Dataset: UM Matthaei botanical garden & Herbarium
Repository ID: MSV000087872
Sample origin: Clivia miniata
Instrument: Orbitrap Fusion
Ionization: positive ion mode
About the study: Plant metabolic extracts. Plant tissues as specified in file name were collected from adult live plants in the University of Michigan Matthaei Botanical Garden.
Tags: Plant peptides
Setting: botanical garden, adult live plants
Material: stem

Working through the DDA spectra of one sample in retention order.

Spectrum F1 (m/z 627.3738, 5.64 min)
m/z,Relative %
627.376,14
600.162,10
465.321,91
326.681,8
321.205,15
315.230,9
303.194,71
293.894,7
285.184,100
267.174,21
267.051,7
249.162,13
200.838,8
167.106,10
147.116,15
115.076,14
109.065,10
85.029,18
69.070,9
C33H55O11+; most likely C33H54O11 as [M+H]+. No structure assigned.
Peaks: 69.070: C5H9+; 85.029: C4H5O2+; 109.065: C7H9O+; 115.076: C6H11O2+; 147.116: C11H15+; 167.106: C10H15O2+; 267.051: C12H11O7+; 267.174: C19H23O+; 285.184: C19H25O2+; 303.194: C19H27O3+; 321.205: C19H29O4+; 465.321: C27H45O6+; 627.376: C33H55O11+ (precursor)

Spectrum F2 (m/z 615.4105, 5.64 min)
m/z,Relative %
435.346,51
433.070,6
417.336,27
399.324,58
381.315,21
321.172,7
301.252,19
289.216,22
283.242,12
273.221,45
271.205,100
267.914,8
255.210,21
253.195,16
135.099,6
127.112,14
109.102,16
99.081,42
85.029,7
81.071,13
C33H59O10+; most likely C33H58O10 as [M+H]+. No structure assigned. Likely class: Steroids and steroid derivatives.
Peaks: 81.071: C6H9+; 85.029: C4H5O2+; 99.081: C6H11O+; 109.102: C8H13+; 127.112: C8H15O+; 253.195: C19H25+; 255.210: C19H27+; 271.205: C19H27O+; 273.221: C19H29O+; 283.242: C21H31+; 289.216: C19H29O2+; 301.252: C21H33O+; 417.336: C27H45O3+; 435.346: C27H47O4+

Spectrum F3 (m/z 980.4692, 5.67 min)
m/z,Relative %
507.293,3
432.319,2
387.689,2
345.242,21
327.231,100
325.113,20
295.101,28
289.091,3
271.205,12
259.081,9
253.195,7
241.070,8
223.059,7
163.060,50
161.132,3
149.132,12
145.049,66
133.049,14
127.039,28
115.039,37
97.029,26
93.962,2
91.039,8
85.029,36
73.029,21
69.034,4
C45H74NO22+; most likely C45H70O22 as [M+NH4]+. No structure assigned.
Peaks: 69.034: C4H5O+; 73.029: C3H5O2+; 85.029: C4H5O2+; 91.039: C3H7O3+; 97.029: C5H5O2+; 115.039: C5H7O3+; 127.039: C6H7O3+; 133.049: C5H9O4+; 145.049: C6H9O4+; 149.132: C11H17+; 163.060: C6H11O5+; 223.059: C11H11O5+; 241.070: C11H13O6+; 253.195: C19H25+; 259.081: C11H15O7+; 271.205: C19H27O+; 295.101: C11H19O9+; 325.113: C12H21O10+; 327.231: C22H31O2+; 345.242: C22H33O3+

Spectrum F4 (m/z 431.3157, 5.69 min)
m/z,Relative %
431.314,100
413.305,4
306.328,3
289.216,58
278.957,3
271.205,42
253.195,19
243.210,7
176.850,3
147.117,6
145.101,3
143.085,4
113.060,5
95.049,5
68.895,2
Ion formula C27H43O4+; adduct and structure open.
Peaks: 95.049: C6H7O+; 113.060: C6H9O2+; 143.085: C11H11+; 145.101: C11H13+; 147.117: C11H15+; 243.210: C18H27+; 253.195: C19H25+; 271.205: C19H27O+; 289.216: C19H29O2+; 413.305: C27H41O3+; 431.314: C27H43O4+ (precursor)

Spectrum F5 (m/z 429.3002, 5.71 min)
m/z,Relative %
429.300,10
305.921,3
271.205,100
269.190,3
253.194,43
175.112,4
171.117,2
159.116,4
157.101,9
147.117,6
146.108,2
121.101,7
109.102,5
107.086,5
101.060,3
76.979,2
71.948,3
C27H41O4+; most likely C27H40O4 as [M+H]+. No structure assigned.
Peaks: 107.086: C8H11+; 109.102: C8H13+; 121.101: C9H13+; 147.117: C11H15+; 157.101: C12H13+; 159.116: C12H15+; 253.194: C19H25+; 271.205: C19H27O+; 429.300: C27H41O4+ (precursor)

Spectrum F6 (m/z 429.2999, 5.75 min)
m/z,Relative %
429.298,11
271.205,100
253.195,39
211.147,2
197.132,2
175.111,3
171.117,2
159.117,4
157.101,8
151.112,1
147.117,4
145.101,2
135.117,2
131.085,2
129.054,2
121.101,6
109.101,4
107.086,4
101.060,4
C27H41O4+; most likely C27H40O4 as [M+H]+. No structure assigned.
Peaks: 121.101: C9H13+; 157.101: C12H13+; 253.195: C19H25+; 271.205: C19H27O+; 429.298: C27H41O4+ (precursor)

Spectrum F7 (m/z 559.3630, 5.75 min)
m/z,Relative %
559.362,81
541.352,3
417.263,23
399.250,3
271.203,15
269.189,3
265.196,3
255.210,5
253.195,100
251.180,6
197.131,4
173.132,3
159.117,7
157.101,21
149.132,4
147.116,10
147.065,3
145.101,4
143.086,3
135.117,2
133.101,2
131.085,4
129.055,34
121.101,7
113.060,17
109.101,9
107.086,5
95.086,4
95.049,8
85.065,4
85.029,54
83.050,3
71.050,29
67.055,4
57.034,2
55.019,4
Ion formula C33H51O7+; adduct and structure open.
Peaks: 71.050: C4H7O+; 85.029: C4H5O2+; 85.065: C5H9O+; 95.049: C6H7O+; 107.086: C8H11+; 109.101: C8H13+; 113.060: C6H9O2+; 121.101: C9H13+; 129.055: C6H9O3+; 145.101: C11H13+; 147.116: C11H15+; 157.101: C12H13+; 159.117: C12H15+; 251.180: C19H23+; 253.195: C19H25+; 255.210: C19H27+; 417.263: C25H37O5+; 559.362: C33H51O7+ (precursor)

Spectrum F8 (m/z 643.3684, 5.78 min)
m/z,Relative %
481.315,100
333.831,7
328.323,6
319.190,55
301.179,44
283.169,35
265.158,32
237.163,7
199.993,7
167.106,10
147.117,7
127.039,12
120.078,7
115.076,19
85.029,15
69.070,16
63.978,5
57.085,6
C33H55O12+; most likely C33H54O12 as [M+H]+. No structure assigned.
Peaks: 69.070: C5H9+; 85.029: C4H5O2+; 115.076: C6H11O2+; 127.039: C6H7O3+; 147.117: C11H15+; 265.158: C19H21O+; 283.169: C19H23O2+; 301.179: C19H25O3+; 319.190: C19H27O4+; 481.315: C27H45O7+

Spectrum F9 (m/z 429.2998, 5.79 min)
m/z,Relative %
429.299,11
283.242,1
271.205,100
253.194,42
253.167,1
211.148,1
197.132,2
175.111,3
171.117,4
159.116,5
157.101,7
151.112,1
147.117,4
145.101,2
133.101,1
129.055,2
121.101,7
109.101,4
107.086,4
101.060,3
C27H41O4+; most likely C27H40O4 as [M+H]+. No structure assigned. Likely class: Steroids and steroid derivatives.
Peaks: 107.086: C8H11+; 121.101: C9H13+; 147.117: C11H15+; 157.101: C12H13+; 159.116: C12H15+; 171.117: C13H15+; 253.194: C19H25+; 271.205: C19H27O+; 429.299: C27H41O4+ (precursor)

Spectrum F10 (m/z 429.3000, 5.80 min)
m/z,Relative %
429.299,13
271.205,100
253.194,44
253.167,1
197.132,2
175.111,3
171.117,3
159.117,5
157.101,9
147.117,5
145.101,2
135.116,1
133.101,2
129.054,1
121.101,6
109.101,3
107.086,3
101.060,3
C27H41O4+; most likely C27H40O4 as [M+H]+. No structure assigned. Likely class: Steroids and steroid derivatives.
Peaks: 121.101: C9H13+; 147.117: C11H15+; 157.101: C12H13+; 159.117: C12H15+; 253.194: C19H25+; 271.205: C19H27O+; 429.299: C27H41O4+ (precursor)

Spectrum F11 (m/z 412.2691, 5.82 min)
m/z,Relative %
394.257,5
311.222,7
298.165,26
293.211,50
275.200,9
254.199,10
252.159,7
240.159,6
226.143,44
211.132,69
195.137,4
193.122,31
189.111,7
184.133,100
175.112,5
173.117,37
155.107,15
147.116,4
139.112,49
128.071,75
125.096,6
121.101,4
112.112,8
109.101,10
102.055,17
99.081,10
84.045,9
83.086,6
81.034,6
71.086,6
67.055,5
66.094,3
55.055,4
Best ion formula, uncertain: C22H38NO6+.
Peaks: 67.055: C5H7+; 71.086: C5H11+; 81.034: C5H5O+; 83.086: C6H11+; 84.045: C4H6NO+; 99.081: C6H11O+; 102.055: C4H8NO2+; 109.101: C8H13+; 112.112: C7H14N+; 125.096: C8H13O+; 128.071: C6H10NO2+; 139.112: C9H15O+; 155.107: C9H15O2+; 173.117: C9H17O3+; 175.112: C12H15O+; 184.133: C10H18NO2+; 193.122: C12H17O2+; 195.137: C12H19O2+; 211.132: C12H19O3+; 226.143: C12H20NO3+; 240.159: C13H22NO3+; 252.159: C14H22NO3+; 275.200: C18H27O2+; 293.211: C18H29O3+; 298.165: C15H24NO5+; 311.222: C18H31O4+

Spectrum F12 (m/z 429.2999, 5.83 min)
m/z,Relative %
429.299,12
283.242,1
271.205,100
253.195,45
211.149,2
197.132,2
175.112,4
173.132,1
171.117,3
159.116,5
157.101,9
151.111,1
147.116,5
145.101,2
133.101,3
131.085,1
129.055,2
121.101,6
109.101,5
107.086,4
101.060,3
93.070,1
Ion formula C27H41O4+; adduct and structure open.
Peaks: 109.101: C8H13+; 121.101: C9H13+; 147.116: C11H15+; 157.101: C12H13+; 159.116: C12H15+; 253.195: C19H25+; 271.205: C19H27O+; 429.299: C27H41O4+ (precursor)

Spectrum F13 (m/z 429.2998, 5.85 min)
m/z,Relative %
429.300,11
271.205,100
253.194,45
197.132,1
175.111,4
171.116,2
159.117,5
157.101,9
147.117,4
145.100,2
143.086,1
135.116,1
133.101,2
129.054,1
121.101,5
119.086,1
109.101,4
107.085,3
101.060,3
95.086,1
C27H41O4+; most likely C27H40O4 as [M+H]+. No structure assigned.
Peaks: 109.101: C8H13+; 121.101: C9H13+; 147.117: C11H15+; 157.101: C12H13+; 159.117: C12H15+; 175.111: C12H15O+; 253.194: C19H25+; 271.205: C19H27O+; 429.300: C27H41O4+ (precursor)

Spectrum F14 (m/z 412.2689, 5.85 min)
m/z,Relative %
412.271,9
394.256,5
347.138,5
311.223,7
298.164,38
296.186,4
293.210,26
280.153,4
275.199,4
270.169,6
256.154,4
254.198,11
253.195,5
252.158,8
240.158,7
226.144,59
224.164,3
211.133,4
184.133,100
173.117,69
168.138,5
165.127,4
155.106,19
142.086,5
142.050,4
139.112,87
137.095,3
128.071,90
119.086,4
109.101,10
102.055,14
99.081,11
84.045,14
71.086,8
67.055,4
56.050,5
Best ion formula, uncertain: C22H38NO6+.
Peaks: 56.050: C3H6N+; 67.055: C5H7+; 71.086: C5H11+; 84.045: C4H6NO+; 99.081: C6H11O+; 102.055: C4H8NO2+; 109.101: C8H13+; 128.071: C6H10NO2+; 139.112: C9H15O+; 142.050: C6H8NO3+; 142.086: C7H12NO2+; 155.106: C9H15O2+; 165.127: C11H17O+; 168.138: C10H18NO+; 173.117: C9H17O3+; 184.133: C10H18NO2+; 211.133: C12H19O3+; 226.144: C12H20NO3+; 240.158: C13H22NO3+; 252.158: C14H22NO3+; 253.195: C19H25+; 256.154: C13H22NO4+; 293.210: C18H29O3+; 298.164: C15H24NO5+; 311.223: C18H31O4+; 412.271: C22H38NO6+ (precursor)

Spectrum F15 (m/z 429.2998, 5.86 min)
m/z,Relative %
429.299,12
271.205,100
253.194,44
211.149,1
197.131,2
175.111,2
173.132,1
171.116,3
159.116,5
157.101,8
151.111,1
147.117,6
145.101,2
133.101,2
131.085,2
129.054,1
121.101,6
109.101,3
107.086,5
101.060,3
C27H41O4+; most likely C27H40O4 as [M+H]+. No structure assigned. Likely class: Steroids and steroid derivatives.
Peaks: 107.086: C8H11+; 121.101: C9H13+; 147.117: C11H15+; 157.101: C12H13+; 159.116: C12H15+; 253.194: C19H25+; 271.205: C19H27O+; 429.299: C27H41O4+ (precursor)

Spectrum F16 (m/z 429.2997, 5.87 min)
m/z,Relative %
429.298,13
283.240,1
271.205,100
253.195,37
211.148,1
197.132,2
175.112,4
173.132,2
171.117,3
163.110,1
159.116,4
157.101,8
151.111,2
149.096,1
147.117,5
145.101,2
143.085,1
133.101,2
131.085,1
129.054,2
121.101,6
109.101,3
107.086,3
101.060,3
Ion formula C27H41O4+; adduct and structure open.
Peaks: 121.101: C9H13+; 147.117: C11H15+; 157.101: C12H13+; 159.116: C12H15+; 253.195: C19H25+; 271.205: C19H27O+; 429.298: C27H41O4+ (precursor)

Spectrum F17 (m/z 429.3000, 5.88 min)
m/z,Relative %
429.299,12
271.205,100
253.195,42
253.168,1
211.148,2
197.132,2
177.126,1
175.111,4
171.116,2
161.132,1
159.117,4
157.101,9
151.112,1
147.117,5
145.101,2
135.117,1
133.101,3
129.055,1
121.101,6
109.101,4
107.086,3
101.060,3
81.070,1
Ion formula C27H41O4+; adduct and structure open.
Peaks: 109.101: C8H13+; 121.101: C9H13+; 147.117: C11H15+; 157.101: C12H13+; 253.195: C19H25+; 271.205: C19H27O+; 429.299: C27H41O4+ (precursor)

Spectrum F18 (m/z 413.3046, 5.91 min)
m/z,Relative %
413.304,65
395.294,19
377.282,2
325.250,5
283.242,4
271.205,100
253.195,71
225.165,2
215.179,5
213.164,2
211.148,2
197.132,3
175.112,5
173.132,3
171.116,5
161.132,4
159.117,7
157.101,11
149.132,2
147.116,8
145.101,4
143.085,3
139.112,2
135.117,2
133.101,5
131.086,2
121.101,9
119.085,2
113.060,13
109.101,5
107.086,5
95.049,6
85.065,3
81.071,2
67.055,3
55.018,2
Ion formula C27H41O3+; adduct and structure open. Likely class: Steroids and steroid derivatives.
Peaks: 95.049: C6H7O+; 107.086: C8H11+; 109.101: C8H13+; 113.060: C6H9O2+; 121.101: C9H13+; 133.101: C10H13+; 147.116: C11H15+; 157.101: C12H13+; 159.117: C12H15+; 161.132: C12H17+; 171.116: C13H15+; 175.112: C12H15O+; 215.179: C16H23+; 253.195: C19H25+; 271.205: C19H27O+; 283.242: C21H31+; 395.294: C27H39O2+; 413.304: C27H41O3+ (precursor)
